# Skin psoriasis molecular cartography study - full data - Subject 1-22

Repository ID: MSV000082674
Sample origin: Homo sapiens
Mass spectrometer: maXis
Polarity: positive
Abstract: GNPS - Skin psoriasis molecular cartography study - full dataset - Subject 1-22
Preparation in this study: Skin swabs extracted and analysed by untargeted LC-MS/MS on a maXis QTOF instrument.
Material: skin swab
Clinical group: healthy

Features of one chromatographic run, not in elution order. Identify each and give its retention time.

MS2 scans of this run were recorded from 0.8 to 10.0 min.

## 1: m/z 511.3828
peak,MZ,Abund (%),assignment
1,89.058,18,C4H9O2+
2,117.095,12,
3,133.086,48,C6H13O3+
4,141.165,21,
5,177.113,41,C8H17O4+
6,185.189,18,C12H25O+
7,221.139,27,C10H21O5+
8,229.215,33,C14H29O2+
9,230.218,18,
10,273.240,46,
11,274.244,19,
12,283.175,11,C12H27O7+
13,291.251,9,C16H35O4+
14,311.209,10,C14H31O7+
15,371.226,46,C16H35O9+
16,372.233,11,
17,467.357,18,C24H51O8+
18,511.385,100,precursor
## 2: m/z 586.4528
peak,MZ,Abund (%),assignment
1,85.101,1,C6H13+
2,89.059,3,C4H9O2+
3,117.091,2,C6H13O2+
4,133.087,9,C6H13O3+
5,177.114,7,C11H15NO+•
6,199.204,1,
7,221.139,1,C10H21O5+
8,243.232,4,C15H31O2+
9,244.236,1,
10,287.258,2,C17H35O3+
11,331.285,1,
12,371.229,2,C16H35O9+
13,415.258,3,
14,525.398,1,C27H57O9+
15,569.427,26,C29H61O10+
16,570.429,7,
17,571.436,2,
18,586.453,100,precursor
## 3: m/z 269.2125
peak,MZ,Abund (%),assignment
1,97.064,11,C6H9O+
2,109.099,15,
3,119.088,9,
4,121.101,52,C9H13+
5,123.115,12,
6,135.117,20,C10H15+
7,137.137,8,
8,155.143,30,C10H19O+
9,167.110,9,
10,193.162,13,
11,205.196,100,C15H25+
12,206.204,24,
13,215.176,42,
14,216.187,9,
15,233.189,48,C16H25O+
16,251.199,28,C16H27O2+
17,252.205,9,
18,269.215,10,
## 4: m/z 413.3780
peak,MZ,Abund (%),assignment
1,131.089,8,
2,147.119,15,
3,149.131,8,C11H17+
4,153.165,9,
5,159.121,11,
6,171.117,12,C13H15+
7,175.148,10,C13H19+
8,177.128,8,C12H17O+
9,191.141,12,C13H19O+
10,199.145,11,
11,201.168,11,
12,213.172,11,
13,241.197,13,C18H25+
14,255.206,8,
15,395.365,67,C29H47+
16,396.377,17,C29H48+•
17,411.356,14,
18,413.376,100,precursor
## 5: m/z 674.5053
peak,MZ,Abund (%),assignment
1,89.060,7,C4H9O2+
2,131.072,2,
3,133.085,17,C6H13O3+
4,155.181,2,
5,175.142,2,
6,177.113,13,C8H17O4+
7,178.116,3,
8,195.127,2,
9,199.208,2,
10,221.135,5,
11,243.230,4,C15H31O2+
12,283.178,2,C15H25NO4+•
13,287.258,4,C17H35O3+
14,485.320,3,
15,613.446,2,
16,657.477,12,C33H69O12+
17,658.477,5,C32H68NO12+
18,674.506,100,precursor
## 6: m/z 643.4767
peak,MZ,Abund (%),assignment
1,97.099,13,
2,125.095,17,C8H13O+
3,143.109,12,
4,171.102,14,C9H15O3+
5,189.115,36,
6,227.127,52,C12H19O4+
7,245.137,23,C12H21O5+
8,313.272,24,C19H37O3+
9,317.176,11,C19H25O4+
10,369.228,54,C20H33O6+
11,370.229,34,
12,387.240,100,C20H35O7+
13,388.244,23,
14,455.376,23,C27H51O5+
15,483.369,35,C28H51O6+
16,484.373,13,
17,625.476,51,
18,626.472,26,C36H66O8+•

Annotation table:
1 (511.3828): Likely formula C26H54O9 ([M+H]+, ion C26H55O9+). Observed at 6.0 min.
Chance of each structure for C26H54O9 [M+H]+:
CCCCCCCCCCOCCOCCOCCOCCOCCOCCOCCOCCO: 0.27
something else: 0.73
2 (586.4528): The ion is C29H64NO10+. Observed at 6.3 min.
3 (269.2125): The ion is C16H29O3+. Observed at 6.0 min.
4 (413.3780): The ion is C29H49O+. Observed at 8.3 min.
Chance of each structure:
4,4-dimethyl-8,14-cholestadien-3beta-ol, CC(C)CCCC(C)C1CC=C2C3=C(CCC21C)C1(C)CCC(O)C(C)(C)C1CC3 as [M+H]+: 0.07
CC(C)CCCC(C)C1CCC2C3=C(CCC21C)C1(C)CCC(O)C(C)(CO)C1CC3 as [M+H-H2O]+: 0.04
CC(C)CCCC(C)C1CCC2C3=CC=C4CCC(O)CCC4(C)C(CCC21C)C3 as [M+H]+: 0.04
something else: 0.85
5 (674.5053): The ion is C33H72NO12+. Observed at 6.2 min.
6 (643.4767): Likely formula C36H66O9 ([M+H]+, ion C36H67O9+). Observed at 8.1 min.
